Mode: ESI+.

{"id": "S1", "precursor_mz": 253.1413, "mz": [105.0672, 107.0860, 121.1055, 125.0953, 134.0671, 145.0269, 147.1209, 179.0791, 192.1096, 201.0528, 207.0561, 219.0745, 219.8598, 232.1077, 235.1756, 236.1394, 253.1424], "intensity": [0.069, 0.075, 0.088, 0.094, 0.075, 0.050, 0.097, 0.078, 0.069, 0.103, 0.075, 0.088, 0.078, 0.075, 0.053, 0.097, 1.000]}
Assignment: Unassigned. Eluted at 250 s.

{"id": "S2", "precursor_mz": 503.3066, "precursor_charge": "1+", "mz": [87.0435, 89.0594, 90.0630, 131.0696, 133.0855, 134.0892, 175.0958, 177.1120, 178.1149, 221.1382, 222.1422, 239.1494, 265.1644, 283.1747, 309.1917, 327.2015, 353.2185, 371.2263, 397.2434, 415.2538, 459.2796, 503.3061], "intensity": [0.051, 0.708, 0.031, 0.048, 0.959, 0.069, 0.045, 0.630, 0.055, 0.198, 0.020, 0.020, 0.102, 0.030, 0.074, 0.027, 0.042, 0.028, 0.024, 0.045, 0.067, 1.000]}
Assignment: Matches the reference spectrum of undecaethylene glycol. Formula C22H46O12, ion [M+H]+, structure C(COCCOCCO)OCCOCCOCCOCCOCCOCCOCCOCCO. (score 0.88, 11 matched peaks). Eluted at 168 s.
Assigned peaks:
- 503.3061 C22H47O12+ (precursor)
- 327.2015 C14H31O8+ (piece *OCCOCCOCCOCCOCCOCCOCCO)
- 283.1747 C12H27O7+ (piece *OCCOCCOCCOCCOCCOCCO)
- 265.1644 C12H25O6+ (piece *CCOCCOCCOCCOCCOCCO)
- 239.1494 C10H23O6+ (piece *OCCOCCOCCOCCOCCO)
- 221.1382 C10H21O5+ (piece *CCOCCOCCOCCOCCO)
- 177.1120 C8H17O4+ (piece *CCOCCOCCOCCO)
- 175.0958 C8H15O4+
- 133.0855 C6H13O3+ (piece *CCOCCOCCO)
- 131.0696 C6H11O3+
- 89.0594 C4H9O2+ (piece *CCOCCO)
- 87.0435 C4H7O2+

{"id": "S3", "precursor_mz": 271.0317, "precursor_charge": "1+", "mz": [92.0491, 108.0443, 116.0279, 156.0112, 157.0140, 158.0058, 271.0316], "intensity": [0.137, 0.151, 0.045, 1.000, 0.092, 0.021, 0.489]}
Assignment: Level 2: sulfamethizole | C9H10N4O2S2 | [M+H]+ | Cc1nnc(NS(=O)(=O)c2ccc(N)cc2)s1. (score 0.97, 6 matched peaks). Eluted at 151 s.
Assigned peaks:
- 271.0316 C9H11N4O2S2+ (precursor)
- 156.0112 C6H6NO2S+ (piece *S(=O)(=O)c1ccc(N)cc1)
- 116.0279 C3H6N3S+
- 108.0443 C6H6NO+
- 92.0491 C6H6N+ (piece *c1ccc(N)cc1)

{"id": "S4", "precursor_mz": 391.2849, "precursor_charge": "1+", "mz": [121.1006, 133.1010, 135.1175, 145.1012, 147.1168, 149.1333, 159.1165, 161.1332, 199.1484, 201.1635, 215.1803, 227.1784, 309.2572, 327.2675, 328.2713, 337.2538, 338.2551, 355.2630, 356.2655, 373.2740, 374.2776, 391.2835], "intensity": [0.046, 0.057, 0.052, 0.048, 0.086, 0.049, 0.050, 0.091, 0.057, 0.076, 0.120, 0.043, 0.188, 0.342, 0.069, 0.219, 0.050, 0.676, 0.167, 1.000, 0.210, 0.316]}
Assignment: Formula C24H38O4, ion [M+H]+. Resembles 12-Ketolithocholic acid (CC(CCC(=O)O)C1CCC2C3CCC4CC(O)CCC4(C)C3CC(=O)C12C) but not peak for peak; possibly an isomer. Eluted at 294 s.
Assigned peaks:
- 391.2835 C24H39O4+ (precursor)
- 373.2740 C24H37O3+ (H2O lost)
- 355.2630 C24H35O2+ (2 H2O lost)
- 327.2675 C23H35O+ (CH2O2 + H2O lost)
- 309.2572 C23H33+ (CH6O4 lost)
- 227.1784 C17H23+
- 201.1635 C15H21+
- 199.1484 C15H19+
- 161.1332 C12H17+
- 159.1165 C12H15+
- 147.1168 C11H15+
- 145.1012 C11H13+
- 135.1175 C10H15+
- 133.1010 C10H13+
- 121.1006 C9H13+

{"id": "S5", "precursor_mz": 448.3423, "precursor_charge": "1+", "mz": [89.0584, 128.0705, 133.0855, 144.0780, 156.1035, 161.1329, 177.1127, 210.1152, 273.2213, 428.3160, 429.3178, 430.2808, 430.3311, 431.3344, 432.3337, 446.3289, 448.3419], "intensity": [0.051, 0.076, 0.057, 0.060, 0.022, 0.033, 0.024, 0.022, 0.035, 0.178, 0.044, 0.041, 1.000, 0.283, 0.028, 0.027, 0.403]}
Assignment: The ion is C27H46NO4+. Confidence 1.00. Eluted at 220 s.
Assigned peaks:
- 448.3419 C27H46NO4+ (precursor)
- 430.3311 C27H44NO3+ (H2O lost)
- 128.0705 C6H10NO2+

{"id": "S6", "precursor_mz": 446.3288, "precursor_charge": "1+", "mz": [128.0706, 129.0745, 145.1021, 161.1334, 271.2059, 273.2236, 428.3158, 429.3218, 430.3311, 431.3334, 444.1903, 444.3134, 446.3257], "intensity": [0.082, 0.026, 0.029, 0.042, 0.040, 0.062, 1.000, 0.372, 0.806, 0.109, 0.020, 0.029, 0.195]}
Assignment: The ion is C27H44NO4+. Likely class: Steroids and steroid derivatives. Confidence 0.99. Eluted at 238 s.
Assigned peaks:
- 446.3257 C27H44NO4+ (precursor)
- 428.3158 C27H42NO3+ (H2O lost)
- 271.2059 C19H27O+
- 128.0706 C6H10NO2+

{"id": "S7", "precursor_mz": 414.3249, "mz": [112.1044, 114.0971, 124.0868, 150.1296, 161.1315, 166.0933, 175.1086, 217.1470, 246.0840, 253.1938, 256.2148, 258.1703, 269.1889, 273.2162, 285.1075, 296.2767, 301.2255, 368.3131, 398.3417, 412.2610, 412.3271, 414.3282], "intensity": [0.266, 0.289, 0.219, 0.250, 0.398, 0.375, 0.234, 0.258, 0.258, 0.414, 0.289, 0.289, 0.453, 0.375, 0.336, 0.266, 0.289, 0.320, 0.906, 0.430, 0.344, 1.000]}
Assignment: No confident match or formula. Eluted at 284 s.

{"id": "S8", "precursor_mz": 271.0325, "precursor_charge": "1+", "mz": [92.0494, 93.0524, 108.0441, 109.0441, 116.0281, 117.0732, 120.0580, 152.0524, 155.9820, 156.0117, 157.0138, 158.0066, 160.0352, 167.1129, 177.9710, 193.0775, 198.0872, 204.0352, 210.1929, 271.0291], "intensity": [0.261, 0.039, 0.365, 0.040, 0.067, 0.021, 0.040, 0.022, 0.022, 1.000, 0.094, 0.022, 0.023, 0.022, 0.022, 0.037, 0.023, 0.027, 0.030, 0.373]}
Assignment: C9H10N4O2S2, seen as [M+H]+. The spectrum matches sulfamethizole, c1(S(=O)(=O)Nc2nnc(C)s2)ccc(N)cc1 (MSI level 2). Isomers are not excluded. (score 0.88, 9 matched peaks). Eluted at 149 s.
Assigned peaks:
- 271.0291 C9H11N4O2S2+ (precursor)
- 156.0117 C6H6NO2S+ (piece *S(=O)(=O)c1ccc(N)cc1)
- 116.0281 C3H6N3S+
- 108.0441 C6H6NO+
- 92.0494 C6H6N+ (piece *c1ccc(N)cc1)

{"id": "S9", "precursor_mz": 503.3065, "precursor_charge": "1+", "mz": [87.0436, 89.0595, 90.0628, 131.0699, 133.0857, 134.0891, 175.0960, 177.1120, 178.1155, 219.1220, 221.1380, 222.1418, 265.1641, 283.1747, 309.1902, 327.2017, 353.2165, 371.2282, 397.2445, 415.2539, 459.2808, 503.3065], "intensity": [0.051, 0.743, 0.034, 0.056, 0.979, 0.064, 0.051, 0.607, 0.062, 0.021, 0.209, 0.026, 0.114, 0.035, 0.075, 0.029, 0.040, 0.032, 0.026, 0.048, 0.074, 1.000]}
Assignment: [M+H]+, C22H46O12, OCCOCCOCCOCCOCCOCCOCCOCCOCCOCCOCCO, undecaethylene glycol [level 2] A positional isomer or stereoisomer could give the same spectrum. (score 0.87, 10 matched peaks). Eluted at 169 s.
Assigned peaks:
- 503.3065 C22H47O12+ (precursor)
- 459.2808 C20H43O11+ (C2H4O lost)
- 327.2017 C14H31O8+ (piece *OCCOCCOCCOCCOCCOCCOCCO)
- 283.1747 C12H27O7+ (piece *OCCOCCOCCOCCOCCOCCO)
- 265.1641 C12H25O6+ (piece *CCOCCOCCOCCOCCOCCO)
- 221.1380 C10H21O5+ (piece *CCOCCOCCOCCOCCO)
- 177.1120 C8H17O4+ (piece *CCOCCOCCOCCO)
- 175.0960 C8H15O4+
- 133.0857 C6H13O3+ (piece *CCOCCOCCO)
- 131.0699 C6H11O3+
- 89.0595 C4H9O2+ (piece *CCOCCO)
- 87.0436 C4H7O2+

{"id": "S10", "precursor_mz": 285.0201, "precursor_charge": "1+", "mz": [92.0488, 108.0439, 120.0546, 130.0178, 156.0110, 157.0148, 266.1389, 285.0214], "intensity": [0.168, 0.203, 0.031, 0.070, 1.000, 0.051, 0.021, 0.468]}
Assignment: Neutral formula C10H9ClN4O2S ([M+H]+); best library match Sulfachloropyridazine, SMILES Nc1ccc(S(=O)(=O)Nc2ccc(Cl)nn2)cc1. The spectrum does not separate it from Sulfaclozine (Nc1ccc(S(=O)(=O)Nc2cncc(Cl)n2)cc1). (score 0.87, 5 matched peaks). Eluted at 167 s.
Assigned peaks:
- 285.0214 C10H10ClN4O2S+ (precursor)
- 156.0110 C6H6NO2S+
- 108.0439 C6H6NO+
- 92.0488 C6H6N+

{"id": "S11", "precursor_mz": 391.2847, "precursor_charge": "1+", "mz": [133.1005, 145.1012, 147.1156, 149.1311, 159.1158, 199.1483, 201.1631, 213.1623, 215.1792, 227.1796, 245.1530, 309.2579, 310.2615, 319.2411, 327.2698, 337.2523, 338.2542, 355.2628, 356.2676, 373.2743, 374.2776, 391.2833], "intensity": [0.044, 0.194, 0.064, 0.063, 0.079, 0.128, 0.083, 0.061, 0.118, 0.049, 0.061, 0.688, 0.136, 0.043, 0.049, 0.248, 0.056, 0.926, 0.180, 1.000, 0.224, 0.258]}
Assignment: Level 3: C24H38O4 | [M+H]+ | 12-Ketolithocholic acid or isomer | CC(CCC(=O)O)C1CCC2C3CCC4CC(O)CCC4(C)C3CC(=O)C12C. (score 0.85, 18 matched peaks). Eluted at 303 s.
Assigned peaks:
- 391.2833 C24H39O4+ (precursor)
- 373.2743 C24H37O3+ (H2O lost)
- 355.2628 C24H35O2+ (2 H2O lost)
- 337.2523 C24H33O+ (3 H2O lost)
- 319.2411 C24H31+ (H8O4 lost)
- 309.2579 C23H33+ (CH6O4 lost)
- 245.1530 C16H21O2+
- 227.1796 C17H23+
- 215.1792 C16H23+
- 201.1631 C15H21+
- 199.1483 C15H19+
- 145.1012 C11H13+

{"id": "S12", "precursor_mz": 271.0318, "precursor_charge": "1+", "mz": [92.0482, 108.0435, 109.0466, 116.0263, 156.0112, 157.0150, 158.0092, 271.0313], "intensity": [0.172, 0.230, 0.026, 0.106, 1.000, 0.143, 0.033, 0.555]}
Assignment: Putatively sulfamethizole (C9H10N4O2S2, [M+H]+): Cc1nnc(NS(=O)(=O)c2ccc(N)cc2)s1. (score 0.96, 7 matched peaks). Eluted at 149 s.
Assigned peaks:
- 271.0313 C9H11N4O2S2+ (precursor)
- 158.0092 C6H8NS2+
- 156.0112 C6H6NO2S+ (piece *S(=O)(=O)c1ccc(N)cc1)
- 108.0435 C6H6NO+

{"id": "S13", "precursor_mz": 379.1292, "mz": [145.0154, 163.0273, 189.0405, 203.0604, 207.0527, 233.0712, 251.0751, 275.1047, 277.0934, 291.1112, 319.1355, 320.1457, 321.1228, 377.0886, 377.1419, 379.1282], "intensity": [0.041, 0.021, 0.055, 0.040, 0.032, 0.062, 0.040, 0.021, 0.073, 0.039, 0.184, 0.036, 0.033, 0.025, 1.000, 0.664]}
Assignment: Not annotated. Eluted at 143 s.

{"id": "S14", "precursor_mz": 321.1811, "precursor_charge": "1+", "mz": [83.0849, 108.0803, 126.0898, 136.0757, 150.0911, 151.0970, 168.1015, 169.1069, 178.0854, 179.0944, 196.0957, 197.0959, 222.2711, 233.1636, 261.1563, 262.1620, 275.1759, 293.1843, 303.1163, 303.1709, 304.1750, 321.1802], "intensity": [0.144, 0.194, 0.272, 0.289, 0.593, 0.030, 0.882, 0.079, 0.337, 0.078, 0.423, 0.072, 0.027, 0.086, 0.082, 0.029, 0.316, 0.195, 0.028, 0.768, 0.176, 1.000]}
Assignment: Ion C17H25N2O4+, likely [M+H]+ of C17H24N2O4; structure open. Confidence 0.91. Eluted at 210 s.
Assigned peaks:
- 321.1802 C17H25N2O4+ (precursor)
- 303.1709 C17H23N2O3+ (H2O lost)
- 275.1759 C16H23N2O2+ (CH2O2 lost)
- 233.1636 C14H21N2O+ (C3H4O3 lost)
- 197.0959 C14H13O+
- 196.0957 C10H14NO3+
- 178.0854 C10H12NO2+
- 168.1015 C9H14NO2+
- 150.0911 C9H12NO+
- 136.0757 C8H10NO+
- 108.0803 C7H10N+
- 83.0849 C6H11+

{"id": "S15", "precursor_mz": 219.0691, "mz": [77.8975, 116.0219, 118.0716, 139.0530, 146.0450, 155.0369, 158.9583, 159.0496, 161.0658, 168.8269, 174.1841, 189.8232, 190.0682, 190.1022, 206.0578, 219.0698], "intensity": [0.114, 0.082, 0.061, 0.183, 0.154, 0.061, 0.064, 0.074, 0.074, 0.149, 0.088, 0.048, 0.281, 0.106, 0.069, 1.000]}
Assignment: Not annotated. Eluted at 155 s.

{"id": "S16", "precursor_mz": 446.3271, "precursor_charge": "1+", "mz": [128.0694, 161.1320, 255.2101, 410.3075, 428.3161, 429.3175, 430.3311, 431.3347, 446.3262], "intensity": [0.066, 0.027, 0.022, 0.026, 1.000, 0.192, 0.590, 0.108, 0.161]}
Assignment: The ion is C27H44NO4+. Confidence 0.99. Eluted at 239 s.
Assigned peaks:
- 446.3262 C27H44NO4+ (precursor)
- 428.3161 C27H42NO3+ (H2O lost)
- 128.0694 C6H10NO2+

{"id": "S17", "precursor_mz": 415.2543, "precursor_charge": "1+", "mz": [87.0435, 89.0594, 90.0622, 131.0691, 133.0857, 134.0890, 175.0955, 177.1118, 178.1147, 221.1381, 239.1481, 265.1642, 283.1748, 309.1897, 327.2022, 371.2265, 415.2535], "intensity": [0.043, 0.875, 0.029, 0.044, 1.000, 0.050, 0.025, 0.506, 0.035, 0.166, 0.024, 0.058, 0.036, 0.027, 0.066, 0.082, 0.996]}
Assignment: Nonaethylene glycol, C18H38O10, [M+H]+, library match (level 2). SMILES OCCOCCOCCOCCOCCOCCOCCOCCOCCO. Eluted at 156 s.
Assigned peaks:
- 415.2535 C18H39O10+ (precursor)
- 371.2265 C16H35O9+ (C2H4O lost)
- 309.1897 C14H29O7+ (piece *CCOCCOCCOCCOCCOCCOCCO)
- 283.1748 C12H27O7+ (piece *OCCOCCOCCOCCOCCOCCO)
- 265.1642 C12H25O6+ (piece *CCOCCOCCOCCOCCOCCO)
- 239.1481 C10H23O6+ (piece *OCCOCCOCCOCCOCCO)
- 221.1381 C10H21O5+ (piece *CCOCCOCCOCCOCCO)
- 177.1118 C8H17O4+ (piece *CCOCCOCCOCCO)
- 175.0955 C8H15O4+
- 133.0857 C6H13O3+ (piece *CCOCCOCCO)
- 131.0691 C6H11O3+
- 89.0594 C4H9O2+ (piece *CCOCCO)
- 87.0435 C4H7O2+

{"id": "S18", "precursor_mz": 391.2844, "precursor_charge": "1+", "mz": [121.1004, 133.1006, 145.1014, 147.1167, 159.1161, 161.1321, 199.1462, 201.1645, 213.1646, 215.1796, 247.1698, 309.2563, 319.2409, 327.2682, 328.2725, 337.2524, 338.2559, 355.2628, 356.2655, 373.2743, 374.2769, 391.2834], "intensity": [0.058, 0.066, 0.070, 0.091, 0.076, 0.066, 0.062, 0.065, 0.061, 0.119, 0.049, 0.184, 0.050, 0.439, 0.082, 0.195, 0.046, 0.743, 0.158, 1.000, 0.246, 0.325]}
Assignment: The ion is C24H39O4+. Confidence 1.00. Eluted at 293 s.
Assigned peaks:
- 391.2834 C24H39O4+ (precursor)
- 373.2743 C24H37O3+ (H2O lost)
- 355.2628 C24H35O2+ (2 H2O lost)
- 337.2524 C24H33O+ (3 H2O lost)
- 327.2682 C23H35O+ (CH2O2 + H2O lost)
- 319.2409 C24H31+ (H8O4 lost)
- 309.2563 C23H33+ (CH6O4 lost)
- 247.1698 C16H23O2+
- 215.1796 C16H23+
- 161.1321 C12H17+
- 159.1161 C12H15+
- 147.1167 C11H15+
- 145.1014 C11H13+
- 133.1006 C10H13+
- 121.1004 C9H13+

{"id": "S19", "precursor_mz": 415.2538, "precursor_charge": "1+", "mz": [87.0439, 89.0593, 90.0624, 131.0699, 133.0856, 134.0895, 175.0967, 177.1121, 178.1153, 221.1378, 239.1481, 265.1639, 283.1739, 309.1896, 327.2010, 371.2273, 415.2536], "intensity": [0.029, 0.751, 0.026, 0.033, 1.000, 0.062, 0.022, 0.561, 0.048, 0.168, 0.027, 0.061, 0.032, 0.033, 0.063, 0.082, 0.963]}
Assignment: [M+H]+ of Nonaethylene glycol (C18H38O10); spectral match. OCCOCCOCCOCCOCCOCCOCCOCCOCCO. Eluted at 157 s.
Assigned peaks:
- 415.2536 C18H39O10+ (precursor)
- 371.2273 C16H35O9+ (C2H4O lost)
- 327.2010 C14H31O8+ (piece *OCCOCCOCCOCCOCCOCCOCCO)
- 309.1896 C14H29O7+ (piece *CCOCCOCCOCCOCCOCCOCCO)
- 283.1739 C12H27O7+ (piece *OCCOCCOCCOCCOCCOCCO)
- 265.1639 C12H25O6+ (piece *CCOCCOCCOCCOCCOCCO)
- 239.1481 C10H23O6+ (piece *OCCOCCOCCOCCOCCO)
- 221.1378 C10H21O5+ (piece *CCOCCOCCOCCOCCO)
- 177.1121 C8H17O4+ (piece *CCOCCOCCOCCO)
- 175.0967 C8H15O4+
- 133.0856 C6H13O3+ (piece *CCOCCOCCO)
- 131.0699 C6H11O3+
- 89.0593 C4H9O2+ (piece *CCOCCO)
- 87.0439 C4H7O2+

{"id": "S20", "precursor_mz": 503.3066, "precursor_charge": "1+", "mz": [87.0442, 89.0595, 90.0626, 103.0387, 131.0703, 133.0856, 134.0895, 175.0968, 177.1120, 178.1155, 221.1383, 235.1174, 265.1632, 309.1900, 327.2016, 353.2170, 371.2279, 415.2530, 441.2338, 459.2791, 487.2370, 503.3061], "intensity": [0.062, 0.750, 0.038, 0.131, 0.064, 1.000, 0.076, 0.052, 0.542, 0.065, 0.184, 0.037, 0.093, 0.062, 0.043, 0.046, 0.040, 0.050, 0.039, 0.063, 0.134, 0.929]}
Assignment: Tentative: undecaethylene glycol (C22H46O12, [M+H]+), OCCOCCOCCOCCOCCOCCOCCOCCOCCOCCOCCO, or a close isomer. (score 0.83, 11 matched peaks). Eluted at 167 s.
Assigned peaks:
- 503.3061 C22H47O12+ (precursor)
- 327.2016 C14H31O8+
- 265.1632 C12H25O6+
- 221.1383 C10H21O5+
- 177.1120 C8H17O4+
- 175.0968 C8H15O4+
- 133.0856 C6H13O3+
- 131.0703 C6H11O3+
- 89.0595 C4H9O2+
- 87.0442 C4H7O2+

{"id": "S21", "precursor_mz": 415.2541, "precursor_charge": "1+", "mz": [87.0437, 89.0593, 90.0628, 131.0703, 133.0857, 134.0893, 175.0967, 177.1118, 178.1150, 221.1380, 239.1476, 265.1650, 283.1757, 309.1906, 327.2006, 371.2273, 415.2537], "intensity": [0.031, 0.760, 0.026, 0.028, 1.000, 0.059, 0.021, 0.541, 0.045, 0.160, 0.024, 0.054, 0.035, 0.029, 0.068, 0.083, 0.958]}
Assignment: C18H38O10, seen as [M+H]+. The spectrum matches Nonaethylene glycol, OCCOCCOCCOCCOCCOCCOCCOCCOCCO (MSI level 2). Eluted at 156 s.
Assigned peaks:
- 415.2537 C18H39O10+ (precursor)
- 371.2273 C16H35O9+ (C2H4O lost)
- 327.2006 C14H31O8+ (piece *OCCOCCOCCOCCOCCOCCOCCO)
- 309.1906 C14H29O7+ (piece *CCOCCOCCOCCOCCOCCOCCO)
- 283.1757 C12H27O7+ (piece *OCCOCCOCCOCCOCCOCCO)
- 265.1650 C12H25O6+ (piece *CCOCCOCCOCCOCCOCCO)
- 239.1476 C10H23O6+ (piece *OCCOCCOCCOCCOCCO)
- 221.1380 C10H21O5+ (piece *CCOCCOCCOCCOCCO)
- 177.1118 C8H17O4+ (piece *CCOCCOCCOCCO)
- 175.0967 C8H15O4+
- 133.0857 C6H13O3+ (piece *CCOCCOCCO)
- 131.0703 C6H11O3+
- 89.0593 C4H9O2+ (piece *CCOCCO)
- 87.0437 C4H7O2+

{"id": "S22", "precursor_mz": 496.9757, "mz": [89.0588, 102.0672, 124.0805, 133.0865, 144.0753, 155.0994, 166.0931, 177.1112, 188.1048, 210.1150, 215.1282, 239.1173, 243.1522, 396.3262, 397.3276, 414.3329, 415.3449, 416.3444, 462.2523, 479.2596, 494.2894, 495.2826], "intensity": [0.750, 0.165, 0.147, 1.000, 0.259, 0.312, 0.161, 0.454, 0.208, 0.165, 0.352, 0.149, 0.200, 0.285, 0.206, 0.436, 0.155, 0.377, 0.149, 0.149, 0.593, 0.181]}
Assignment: No annotation. Eluted at 228 s.

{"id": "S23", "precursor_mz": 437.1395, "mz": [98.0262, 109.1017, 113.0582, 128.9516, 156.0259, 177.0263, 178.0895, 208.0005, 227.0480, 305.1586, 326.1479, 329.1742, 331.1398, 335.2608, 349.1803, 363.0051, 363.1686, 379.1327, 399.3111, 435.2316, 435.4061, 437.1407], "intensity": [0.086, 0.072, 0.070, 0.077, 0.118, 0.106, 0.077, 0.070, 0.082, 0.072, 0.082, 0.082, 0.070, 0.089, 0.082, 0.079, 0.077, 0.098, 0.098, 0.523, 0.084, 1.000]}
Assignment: Unknown. Eluted at 155 s.

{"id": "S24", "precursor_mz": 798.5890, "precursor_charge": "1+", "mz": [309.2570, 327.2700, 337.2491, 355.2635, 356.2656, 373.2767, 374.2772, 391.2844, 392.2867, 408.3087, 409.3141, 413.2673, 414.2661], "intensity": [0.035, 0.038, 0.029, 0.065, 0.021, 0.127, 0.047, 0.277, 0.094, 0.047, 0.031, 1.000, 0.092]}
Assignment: The ion is C48H80NO8+. Another ion of the same compound would help confirm this. Confidence 0.96. Eluted at 294 s.
Assigned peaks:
- 413.2673 C26H37O4+
- 408.3087 C24H42NO4+
- 391.2844 C24H39O4+
- 373.2767 C27H35N+•
- 355.2635 C24H35O2+

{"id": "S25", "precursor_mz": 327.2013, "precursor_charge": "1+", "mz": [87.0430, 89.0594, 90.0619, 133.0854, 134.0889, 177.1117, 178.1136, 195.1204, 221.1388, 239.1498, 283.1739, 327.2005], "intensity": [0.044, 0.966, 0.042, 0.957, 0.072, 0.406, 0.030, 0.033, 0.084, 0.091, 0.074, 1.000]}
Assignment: The ion is C14H31O8+. Confidence 1.00. Eluted at 141 s.
Assigned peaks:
- 327.2005 C14H31O8+ (precursor)
- 283.1739 C12H27O7+ (C2H4O lost)
- 221.1388 C10H21O5+
- 177.1117 C8H17O4+
- 133.0854 C6H13O3+
- 89.0594 C4H9O2+
- 87.0430 C4H7O2+

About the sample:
Sample origin: Homo sapiens
Acquired on: maXis
Study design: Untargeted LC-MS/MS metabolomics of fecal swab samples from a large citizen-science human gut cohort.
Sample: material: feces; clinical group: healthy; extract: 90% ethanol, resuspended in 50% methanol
Title: AmericanGut3K dataset
Tags: Fecal
